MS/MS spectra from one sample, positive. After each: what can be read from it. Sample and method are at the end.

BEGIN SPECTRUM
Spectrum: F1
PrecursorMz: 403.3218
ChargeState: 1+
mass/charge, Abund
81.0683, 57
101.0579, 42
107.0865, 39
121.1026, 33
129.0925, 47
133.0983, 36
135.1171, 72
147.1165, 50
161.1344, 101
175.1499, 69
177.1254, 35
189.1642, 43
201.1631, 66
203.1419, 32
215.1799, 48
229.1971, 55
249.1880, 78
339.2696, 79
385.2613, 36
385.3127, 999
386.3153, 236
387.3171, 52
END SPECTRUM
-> Fragment formulas: 385.3127 C26H41O2+, 339.2696 C24H35O+, 201.1631 C15H21+, 135.1171 C10H15+. Composition C26H43O3+; not identified further. Class: Steroids and steroid derivatives. Confidence 1.00. Retention 7.7 min.

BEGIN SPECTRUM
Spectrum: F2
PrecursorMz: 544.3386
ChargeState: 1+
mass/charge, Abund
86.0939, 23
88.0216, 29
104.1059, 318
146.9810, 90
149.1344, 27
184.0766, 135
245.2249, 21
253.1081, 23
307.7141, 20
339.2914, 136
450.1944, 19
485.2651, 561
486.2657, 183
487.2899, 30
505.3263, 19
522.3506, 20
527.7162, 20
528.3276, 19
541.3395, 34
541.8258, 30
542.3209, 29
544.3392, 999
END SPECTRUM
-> Peaks explained: 485.2651 C23H43NaO7P+, 339.2914 C21H39O3+, 184.0766 C12H10NO+, 146.9810 C2H5NaO4P+, 104.1059 C5H14NO+. C26H52NNaO7P+; most likely C26H52NO7P as [M+Na]+. No structure assigned. Confidence 0.94. Retention 7.9 min.

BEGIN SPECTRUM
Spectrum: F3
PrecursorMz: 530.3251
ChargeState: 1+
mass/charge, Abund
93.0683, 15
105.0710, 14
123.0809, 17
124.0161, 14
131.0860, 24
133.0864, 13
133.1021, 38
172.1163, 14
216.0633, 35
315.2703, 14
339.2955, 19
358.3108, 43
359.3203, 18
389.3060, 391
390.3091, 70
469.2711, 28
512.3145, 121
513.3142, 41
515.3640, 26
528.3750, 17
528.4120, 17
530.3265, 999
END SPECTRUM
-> Main product ions: 512.3145 C27H47NO6P+, 389.3060 C25H41O3+, 358.3108 C24H40NO+, 133.1021 C10H13+. lysophosphatidylethanolamine; LPE 22:4; C27H48NO7P; [M+H]+. Double-bond position and branching are not determined. Retention 7.9 min.

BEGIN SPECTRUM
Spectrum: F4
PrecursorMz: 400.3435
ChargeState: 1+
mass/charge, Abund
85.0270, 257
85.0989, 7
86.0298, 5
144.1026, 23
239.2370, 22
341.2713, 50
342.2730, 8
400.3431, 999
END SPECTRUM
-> Peaks explained: 341.2713 C20H37O4+, 239.2370 C16H31O+, 144.1026 C7H14NO2+. Lipid: CAR 16:0 (C23H45NO4, [M+H]+). Retention 8.0 min.

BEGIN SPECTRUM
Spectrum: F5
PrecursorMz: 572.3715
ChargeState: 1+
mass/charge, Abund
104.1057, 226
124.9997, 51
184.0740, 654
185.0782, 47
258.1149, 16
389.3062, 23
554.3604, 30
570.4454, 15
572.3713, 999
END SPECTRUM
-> LPC 22:4, C30H54NO7P, [M+H]+; lysophosphatidylcholine by its class-specific fragments. The chain is known only by its carbons and double bonds. Retention 8.0 min.

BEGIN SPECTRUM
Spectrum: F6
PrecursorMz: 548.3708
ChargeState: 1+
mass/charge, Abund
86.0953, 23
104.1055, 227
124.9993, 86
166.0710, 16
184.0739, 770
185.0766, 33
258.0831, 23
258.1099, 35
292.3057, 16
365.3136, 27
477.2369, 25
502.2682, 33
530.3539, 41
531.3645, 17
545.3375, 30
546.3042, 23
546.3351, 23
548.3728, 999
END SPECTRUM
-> Assigned ions: 258.1099 C8H21NO6P+, 184.0739 C5H15NO4P+, 124.9993 C2H6O4P+. Lipid: LPC 20:2 (C28H54NO7P, [M+H]+). Retention 8.1 min.

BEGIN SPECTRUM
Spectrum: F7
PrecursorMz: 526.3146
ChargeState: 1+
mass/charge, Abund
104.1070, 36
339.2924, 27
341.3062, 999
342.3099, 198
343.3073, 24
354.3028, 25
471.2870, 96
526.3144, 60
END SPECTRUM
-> Composition C24H49NO9P+; not identified further. Confidence 0.99. Retention 8.1 min.

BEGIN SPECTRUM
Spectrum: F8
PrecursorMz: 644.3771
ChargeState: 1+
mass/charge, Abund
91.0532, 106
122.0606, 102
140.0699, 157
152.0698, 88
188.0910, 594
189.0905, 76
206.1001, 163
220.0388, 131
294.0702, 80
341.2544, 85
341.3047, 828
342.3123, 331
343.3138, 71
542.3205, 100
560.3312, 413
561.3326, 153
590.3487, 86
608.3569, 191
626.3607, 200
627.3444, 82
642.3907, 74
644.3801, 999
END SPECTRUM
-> C29H59NO12P+; most likely C29H58NO12P as [M+H]+. No structure assigned. Class: Glycerophospholipids. Confidence 0.91. Retention 8.2 min.
Ranked candidates for C29H58NO12P [M+H]+: CCCCCCCCCCCCCCCCCC(=O)OCC(O)COP(=O)(O)OCCNCC1(O)OCC(O)C(O)C1O (0.32) | CCCCCCCCCCCCCCCCCC(=O)OC(CO)COP(=O)(O)OCCNCC1(O)OCC(O)C(O)C1O (0.17) | something else (0.51)

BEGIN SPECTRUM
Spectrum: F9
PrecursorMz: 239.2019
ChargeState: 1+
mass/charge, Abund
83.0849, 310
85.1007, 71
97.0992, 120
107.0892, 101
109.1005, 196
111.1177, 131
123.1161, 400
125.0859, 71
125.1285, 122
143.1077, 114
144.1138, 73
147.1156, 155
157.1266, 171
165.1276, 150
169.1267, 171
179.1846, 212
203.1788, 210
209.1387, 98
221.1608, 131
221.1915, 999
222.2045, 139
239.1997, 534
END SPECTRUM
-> Fragment formulas: 221.1915 C15H25O+, 123.1161 C9H15+, 83.0849 C6H11+. C15H27O2+; most likely C15H26O2 as [M+H]+. No structure assigned. Confidence 0.90. Retention 8.2 min.

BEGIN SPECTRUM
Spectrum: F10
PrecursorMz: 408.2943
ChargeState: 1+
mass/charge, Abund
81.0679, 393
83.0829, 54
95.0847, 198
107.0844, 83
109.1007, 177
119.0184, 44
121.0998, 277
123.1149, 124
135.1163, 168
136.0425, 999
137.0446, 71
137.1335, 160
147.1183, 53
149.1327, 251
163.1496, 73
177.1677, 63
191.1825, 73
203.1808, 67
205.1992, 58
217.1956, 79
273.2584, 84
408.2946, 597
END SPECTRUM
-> C24H42NO2S+; most likely C24H41NO2S as [M+H]+. No structure assigned. Confidence 0.96. Retention 8.2 min.
Ranked candidates for C24H41NO2S [M+H]+: COC(=O)C(N)CSCC=C(C)CCC=C(C)CCC=C(C)CCC=C(C)C (0.33) | COC(=O)C(CS)NCC=C(C)CCC=C(C)CCC=C(C)CCC=C(C)C (0.05) | COC(=O)C(N)CSC(C=C(C)CCC=C(C)C)CC=C(C)CCC=C(C)C (0.03) | something else (0.59)

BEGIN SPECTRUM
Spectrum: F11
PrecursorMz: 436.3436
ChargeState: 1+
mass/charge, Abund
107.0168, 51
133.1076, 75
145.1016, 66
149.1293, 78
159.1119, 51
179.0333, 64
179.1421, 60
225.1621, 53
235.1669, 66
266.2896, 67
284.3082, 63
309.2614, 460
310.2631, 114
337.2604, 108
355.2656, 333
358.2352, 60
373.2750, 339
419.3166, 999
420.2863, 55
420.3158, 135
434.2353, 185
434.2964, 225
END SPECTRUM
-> Peaks explained: 419.3166 C26H43O4+, 373.2750 C24H37O3+. Composition C26H46NO4+; not identified further. Confidence 0.94. Retention 8.3 min.

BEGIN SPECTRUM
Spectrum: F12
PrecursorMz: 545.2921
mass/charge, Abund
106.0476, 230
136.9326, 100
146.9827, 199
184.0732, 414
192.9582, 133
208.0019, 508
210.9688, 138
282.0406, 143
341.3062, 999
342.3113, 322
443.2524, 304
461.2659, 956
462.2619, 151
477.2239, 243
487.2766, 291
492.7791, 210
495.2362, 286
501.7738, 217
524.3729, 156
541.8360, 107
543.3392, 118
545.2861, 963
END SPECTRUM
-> Unknown. Retention 8.4 min.

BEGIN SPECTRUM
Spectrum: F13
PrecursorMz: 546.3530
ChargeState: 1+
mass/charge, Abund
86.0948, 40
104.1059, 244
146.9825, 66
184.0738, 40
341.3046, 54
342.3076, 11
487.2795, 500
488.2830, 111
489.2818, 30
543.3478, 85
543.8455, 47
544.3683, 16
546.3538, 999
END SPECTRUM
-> Neutral losses: C3H9N (trimethylamine) to 487.2795. Characteristic ions: 104.1059 choline. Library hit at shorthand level: LPC 18:0 | C26H54NO7P | [M+Na]+. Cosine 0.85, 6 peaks. Retention 8.5 min.

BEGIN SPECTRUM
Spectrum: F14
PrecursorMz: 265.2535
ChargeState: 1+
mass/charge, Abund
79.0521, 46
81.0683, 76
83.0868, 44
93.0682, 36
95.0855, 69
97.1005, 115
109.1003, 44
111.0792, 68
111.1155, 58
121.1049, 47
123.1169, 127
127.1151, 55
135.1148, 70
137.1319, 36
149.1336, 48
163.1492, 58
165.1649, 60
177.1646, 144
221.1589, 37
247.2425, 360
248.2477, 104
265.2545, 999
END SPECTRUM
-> Assigned ions: 247.2425 C18H31+, 177.1646 C13H21+. Composition C18H33O+; not identified further. Confidence 1.00. Retention 8.5 min.

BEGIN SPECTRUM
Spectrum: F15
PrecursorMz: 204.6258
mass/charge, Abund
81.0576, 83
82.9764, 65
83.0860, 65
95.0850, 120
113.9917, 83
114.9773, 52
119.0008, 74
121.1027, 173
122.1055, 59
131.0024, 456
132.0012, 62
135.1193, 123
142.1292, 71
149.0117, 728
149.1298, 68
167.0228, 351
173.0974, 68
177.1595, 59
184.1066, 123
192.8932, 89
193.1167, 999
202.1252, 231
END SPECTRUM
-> No annotation. Retention 8.8 min.

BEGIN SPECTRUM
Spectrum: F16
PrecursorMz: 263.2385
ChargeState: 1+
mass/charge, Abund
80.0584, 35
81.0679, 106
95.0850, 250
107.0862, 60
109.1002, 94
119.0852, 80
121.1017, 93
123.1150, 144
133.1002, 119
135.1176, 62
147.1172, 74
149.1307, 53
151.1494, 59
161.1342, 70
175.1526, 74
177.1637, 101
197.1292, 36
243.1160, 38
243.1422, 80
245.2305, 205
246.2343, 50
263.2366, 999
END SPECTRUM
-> Fragments: 133.1002 C10H13+, 95.0850 C7H11+. Composition C18H31O+; not identified further. May be an in-source fragment. Confidence 1.00. Retention 9.2 min.

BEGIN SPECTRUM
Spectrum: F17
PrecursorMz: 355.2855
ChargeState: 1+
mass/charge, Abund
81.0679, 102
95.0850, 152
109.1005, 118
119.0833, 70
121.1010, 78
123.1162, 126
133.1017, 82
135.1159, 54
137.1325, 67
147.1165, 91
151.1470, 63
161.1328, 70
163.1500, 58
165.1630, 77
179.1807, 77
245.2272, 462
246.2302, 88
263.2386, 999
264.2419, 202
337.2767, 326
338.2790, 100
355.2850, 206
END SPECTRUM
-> Main product ions: 263.2386 C18H31O+, 245.2272 C18H29+. Lipid MG 18:2 (C21H38O4, [M+H]+), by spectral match. Double-bond position and branching are not determined. Retention 9.2 min.

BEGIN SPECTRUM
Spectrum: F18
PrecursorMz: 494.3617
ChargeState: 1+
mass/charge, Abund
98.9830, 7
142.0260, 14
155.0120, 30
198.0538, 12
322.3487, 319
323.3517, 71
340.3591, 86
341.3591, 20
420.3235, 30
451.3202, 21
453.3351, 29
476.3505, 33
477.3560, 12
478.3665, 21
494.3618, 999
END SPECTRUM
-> Peaks explained: 476.3505 C25H51NO5P+, 340.3591 C22H46NO+, 322.3487 C22H44N+. LPE O-20:1, C25H52NO6P, [M+H]+ (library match). The chain is known only by its carbons and double bonds. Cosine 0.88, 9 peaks. Retention 9.6 min.

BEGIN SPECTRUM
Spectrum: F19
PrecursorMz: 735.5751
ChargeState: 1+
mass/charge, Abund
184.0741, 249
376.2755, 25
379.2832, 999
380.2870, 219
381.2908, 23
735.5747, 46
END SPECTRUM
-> Composition C42H80NaO8+; not identified further. Confidence 0.95. Retention 9.7 min.

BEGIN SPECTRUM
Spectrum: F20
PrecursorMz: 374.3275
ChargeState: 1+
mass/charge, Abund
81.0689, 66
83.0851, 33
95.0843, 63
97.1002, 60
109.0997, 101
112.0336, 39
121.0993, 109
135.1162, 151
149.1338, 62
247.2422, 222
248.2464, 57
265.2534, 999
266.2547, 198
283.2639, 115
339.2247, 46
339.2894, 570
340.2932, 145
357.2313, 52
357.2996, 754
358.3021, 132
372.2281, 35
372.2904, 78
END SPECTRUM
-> Assigned ions: 357.2996 C21H41O4+, 265.2534 C18H33O+. Lipid MG 18:1 (C21H40O4, [M+NH4]+); chains and positions are not fixed. Confidence 0.91. Retention 9.8 min.

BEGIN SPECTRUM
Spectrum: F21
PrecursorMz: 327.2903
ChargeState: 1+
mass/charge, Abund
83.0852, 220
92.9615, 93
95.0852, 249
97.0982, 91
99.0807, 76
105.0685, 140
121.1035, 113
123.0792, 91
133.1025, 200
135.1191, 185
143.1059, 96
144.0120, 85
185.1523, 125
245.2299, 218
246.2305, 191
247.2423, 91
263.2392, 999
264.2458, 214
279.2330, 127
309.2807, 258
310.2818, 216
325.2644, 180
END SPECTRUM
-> Main product ions: 309.2807 C20H37O2+, 263.2392 C18H31O+, 95.0852 C7H11+. Composition C20H39O3+; not identified further. Confidence 0.99. Retention 9.9 min.

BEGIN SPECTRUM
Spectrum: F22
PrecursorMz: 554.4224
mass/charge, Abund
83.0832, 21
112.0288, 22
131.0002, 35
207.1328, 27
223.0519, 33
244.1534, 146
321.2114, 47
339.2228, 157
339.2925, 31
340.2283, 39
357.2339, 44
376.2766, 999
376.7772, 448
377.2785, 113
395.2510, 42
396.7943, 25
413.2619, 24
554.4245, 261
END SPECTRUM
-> Unassigned. Retention 10.0 min.

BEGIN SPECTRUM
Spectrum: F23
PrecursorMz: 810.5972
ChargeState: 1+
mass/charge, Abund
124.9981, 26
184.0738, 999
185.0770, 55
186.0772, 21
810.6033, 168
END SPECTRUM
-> C46H85NO8P+; most likely C46H84NO8P as [M+H]+. No structure assigned. Confidence 0.97. Retention 10.1 min.

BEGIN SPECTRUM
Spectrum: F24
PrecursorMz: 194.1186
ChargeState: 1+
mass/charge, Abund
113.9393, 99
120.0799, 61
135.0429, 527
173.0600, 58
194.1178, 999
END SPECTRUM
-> C11H16NO2+; most likely C11H15NO2 as [M+H]+. No structure assigned. Confidence 0.93. Retention 10.1 min.
Ranked candidates for C11H15NO2 [M+H]+: CNC(C)Cc1cccc(C(=O)O)c1 (in silico) (0.11) | 1,3-Benzodioxolylbutanamine, CCC(N)Cc1ccc2c(c1)OCO2 (0.04) | N-(1,3-benzodioxol-5-ylmethyl)propan-2-amine, CC(C)NCc1ccc2c(c1)OCO2 (0.03) | something else (0.82)

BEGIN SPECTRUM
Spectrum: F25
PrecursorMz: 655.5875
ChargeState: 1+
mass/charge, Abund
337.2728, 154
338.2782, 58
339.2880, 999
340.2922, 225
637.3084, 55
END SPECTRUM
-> Composition C38H80NaO6+; not identified further. Confidence 0.91. Retention 10.3 min.

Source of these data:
Sample origin: Mus musculus
Mass spectrometer: maXis
Extract: ethanol-water (9:1)
Strain: C57Bl/6
Treatment: high-fat diet
Time: 11 months
Antibiotics: none
Health: obese no IgA
Genotype: Iga knockout
Material: feces
Method: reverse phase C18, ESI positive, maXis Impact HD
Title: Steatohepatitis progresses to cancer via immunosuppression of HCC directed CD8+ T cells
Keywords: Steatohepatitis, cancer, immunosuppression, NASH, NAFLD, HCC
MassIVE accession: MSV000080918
